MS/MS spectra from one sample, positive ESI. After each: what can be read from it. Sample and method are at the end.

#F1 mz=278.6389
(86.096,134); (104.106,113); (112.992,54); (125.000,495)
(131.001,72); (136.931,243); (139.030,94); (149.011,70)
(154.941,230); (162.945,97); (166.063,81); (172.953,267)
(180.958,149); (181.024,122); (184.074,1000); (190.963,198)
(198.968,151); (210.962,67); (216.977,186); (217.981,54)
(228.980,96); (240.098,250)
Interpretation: No confident match or formula. RT 6.4 min.

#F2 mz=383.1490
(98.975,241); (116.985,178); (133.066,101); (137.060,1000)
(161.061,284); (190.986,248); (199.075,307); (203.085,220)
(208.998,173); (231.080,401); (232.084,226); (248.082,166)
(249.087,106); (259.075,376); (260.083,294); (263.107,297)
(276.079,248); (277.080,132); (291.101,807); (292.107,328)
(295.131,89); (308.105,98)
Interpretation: Composition C22H23O6+; not identified further. Estimated probability 1.00. RT 5.9 min.
Assigned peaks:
- 291.101 C19H15O3+ loss of C3H8O3
- 263.107 C18H15O2+
- 260.083 C18H12O2+•
- 231.080 C17H11O+
- 203.085 C16H11+
- 199.075 C13H11O2+
- 137.060 C8H9O2+

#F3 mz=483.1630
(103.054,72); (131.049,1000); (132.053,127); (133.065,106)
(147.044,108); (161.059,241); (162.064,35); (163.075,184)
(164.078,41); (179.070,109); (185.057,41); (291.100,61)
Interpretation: Likely formula C24H28O9 ([M+Na]+, ion C24H28NaO9+). Class: Phenols. Estimated probability 0.97. RT 5.1 min.
Possible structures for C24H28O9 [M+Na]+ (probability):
- COc1cc(C(O)C(COC(C)=O)Oc2ccc(C=CCOC(C)=O)cc2OC)ccc1O (0.50)
- COc1cc(C(O)C(COC(C)=O)Oc2ccc(C=CCOC(C)=O)cc2)cc(OC)c1O (0.04)
- something else (0.46)
Assigned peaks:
- 291.100 C17H16NaO3+
- 185.057 C10H10NaO2+
- 179.070 C10H11O3+
- 163.075 C10H11O2+
- 161.059 C10H9O2+
- 147.044 C9H7O2+
- 133.065 C9H9O+
- 131.049 C9H7O+
- 103.054 C8H7+

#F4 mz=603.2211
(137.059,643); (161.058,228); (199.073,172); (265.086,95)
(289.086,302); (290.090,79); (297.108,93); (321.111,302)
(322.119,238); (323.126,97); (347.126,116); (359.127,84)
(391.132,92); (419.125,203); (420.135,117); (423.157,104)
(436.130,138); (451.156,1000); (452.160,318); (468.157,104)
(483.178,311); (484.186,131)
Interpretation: No confident match or formula. RT 5.8 min.

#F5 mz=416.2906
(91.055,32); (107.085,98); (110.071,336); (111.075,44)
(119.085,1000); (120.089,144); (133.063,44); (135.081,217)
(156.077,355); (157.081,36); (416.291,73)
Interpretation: Likely formula C24H37N3O3 ([M+H]+, ion C24H38N3O3+). Class: Carboxylic acids and derivatives. Estimated probability 0.94. RT 6.2 min.
Assigned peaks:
- 416.291 precursor
- 156.077 C6H10N3O2+
- 135.081 C9H11O+
- 119.085 C9H11+
- 110.071 C5H8N3+
- 107.085 C8H11+

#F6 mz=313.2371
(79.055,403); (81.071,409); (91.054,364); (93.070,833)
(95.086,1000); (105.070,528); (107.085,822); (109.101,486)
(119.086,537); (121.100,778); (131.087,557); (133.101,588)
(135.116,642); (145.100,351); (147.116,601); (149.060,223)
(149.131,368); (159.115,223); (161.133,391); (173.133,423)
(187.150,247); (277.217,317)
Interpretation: Composition C18H33O4+; not identified further. Estimated probability 1.00. RT 5.9 min.
Assigned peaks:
- 277.217 C18H29O2+ loss of 2 H2O
- 161.133 C12H17+
- 149.060 C9H9O2+
- 147.116 C11H15+
- 133.101 C10H13+
- 121.100 C9H13+
- 119.086 C9H11+
- 109.101 C8H13+
- 107.085 C8H11+
- 105.070 C8H9+
- 95.086 C7H11+
- 93.070 C7H9+
- 91.054 C7H7+
- 79.055 C6H7+

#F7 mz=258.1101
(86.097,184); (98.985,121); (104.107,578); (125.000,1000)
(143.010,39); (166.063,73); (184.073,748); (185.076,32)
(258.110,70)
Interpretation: C8H20NO6P, seen as [M+H]+. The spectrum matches Glycero-3-phosphocholine, C[N+](C)(C)CCOP(=O)([O-])OCC(O)CO (MSI level 2). RT 0.2 min.
Assigned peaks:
- 258.110 precursor
- 184.073 C5H15NO4P+ phosphocholine head group
- 166.063 C5H13NO3P+ (*P(=O)([O-])OCC[N+](C)(C)C)
- 125.000 C2H6O4P+
- 104.107 C5H14NO+ choline
- 98.985 H4O4P+
- 86.097 C5H12N+

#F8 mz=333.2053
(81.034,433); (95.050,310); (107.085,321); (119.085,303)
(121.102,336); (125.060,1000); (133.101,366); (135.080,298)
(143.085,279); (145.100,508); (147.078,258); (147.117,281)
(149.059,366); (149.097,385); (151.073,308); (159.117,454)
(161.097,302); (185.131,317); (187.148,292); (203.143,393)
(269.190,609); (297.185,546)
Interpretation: Composition C20H29O4+; not identified further. Class: Prenol lipids. Estimated probability 0.98. RT 6.4 min.
Assigned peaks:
- 297.185 C20H25O2+ loss of 2 H2O
- 269.190 C19H25O+ loss of CH2O2 + H2O
- 203.143 C14H19O+
- 187.148 C14H19+
- 161.097 C11H13O+
- 159.117 C12H15+
- 149.097 C10H13O+
- 149.059 C9H9O2+
- 147.117 C11H15+
- 143.085 C11H11+
- 135.080 C9H11O+
- 133.101 C10H13+
- 125.060 C7H9O2+
- 121.102 C9H13+
- 119.085 C9H11+
- 107.085 C8H11+
- 81.034 C5H5O+

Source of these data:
Source given for the study: food metagenome
Instrument: maXis
Preparation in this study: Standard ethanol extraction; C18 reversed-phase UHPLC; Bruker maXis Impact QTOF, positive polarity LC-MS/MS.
Extract: ethanol
Method: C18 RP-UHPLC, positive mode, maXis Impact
Dataset: GFOP - Food - Plate11 grain nut
